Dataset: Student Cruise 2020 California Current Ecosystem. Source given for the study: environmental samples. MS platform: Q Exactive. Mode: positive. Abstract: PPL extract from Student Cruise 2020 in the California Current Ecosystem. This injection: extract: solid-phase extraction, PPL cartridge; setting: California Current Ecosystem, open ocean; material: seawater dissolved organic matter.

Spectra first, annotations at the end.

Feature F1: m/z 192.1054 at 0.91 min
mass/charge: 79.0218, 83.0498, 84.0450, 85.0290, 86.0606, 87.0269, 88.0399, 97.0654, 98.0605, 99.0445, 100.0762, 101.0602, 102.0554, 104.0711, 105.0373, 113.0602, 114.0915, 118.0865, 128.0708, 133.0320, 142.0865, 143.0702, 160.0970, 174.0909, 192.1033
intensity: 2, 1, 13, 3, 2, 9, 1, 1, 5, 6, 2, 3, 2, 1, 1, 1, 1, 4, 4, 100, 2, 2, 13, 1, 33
ion: -, -, C4H6NO+, -, -, C4H7S+, -, -, C5H8NO+ loss of C3H10OS, C5H7O2+ loss of C3H11NS, -, -, -, -, -, -, -, C5H12NO2+ loss of C3H6S, -, C5H9O2S+ loss of C3H9N, -, -, -, -, -
Feature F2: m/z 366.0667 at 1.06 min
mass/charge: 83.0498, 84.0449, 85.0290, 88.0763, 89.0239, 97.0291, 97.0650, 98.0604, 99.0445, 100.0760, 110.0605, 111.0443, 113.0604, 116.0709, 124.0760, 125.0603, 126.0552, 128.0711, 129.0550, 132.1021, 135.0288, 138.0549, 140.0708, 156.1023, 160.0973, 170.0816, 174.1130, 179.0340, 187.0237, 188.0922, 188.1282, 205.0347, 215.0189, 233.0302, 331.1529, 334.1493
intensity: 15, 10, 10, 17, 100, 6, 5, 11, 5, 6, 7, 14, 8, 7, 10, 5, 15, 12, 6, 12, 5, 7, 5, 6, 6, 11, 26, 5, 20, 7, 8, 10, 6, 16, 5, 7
ion: C5H7O+, C4H6NO+, C4H5O2+, C4H10NO+, C3H5O3+, C5H5O2+, C6H9O+, C5H8NO+, C5H7O2+, C5H10NO+, C6H8NO+, C6H7O2+, C6H9O2+, C5H10NO2+, C7H10NO+, C7H9O2+, C6H8NO2+, C6H10NO2+, C6H9O3+, -, C4H7O5+, C7H8NO2+, C7H10NO2+, C8H14NO2+, -, C8H12NO3+, -, C9H7O4+, C7H7O6+, C8H14NO4+, -, C7H9O7+, C8H7O7+, C8H9O8+, -, -
Feature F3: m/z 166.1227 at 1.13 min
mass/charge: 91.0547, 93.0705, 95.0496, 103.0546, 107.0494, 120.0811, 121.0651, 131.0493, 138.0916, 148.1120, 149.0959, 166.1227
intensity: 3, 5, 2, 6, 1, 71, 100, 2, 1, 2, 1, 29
ion: -, C7H9+ loss of C3H7NO, -, C8H7+ loss of C2H9NO, -, C8H10N+ loss of C2H6O, C8H9O+ loss of C2H7N, -, -, -, -, C10H16NO+ (precursor)

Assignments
F1 (192.1054): Ion formula probably C8H18NO2S+. (p = 0.85)
F2 (366.0667): Ion formula probably C12H16NO12+.
F3 (166.1227): Ion formula C10H16NO+; adduct and structure open.
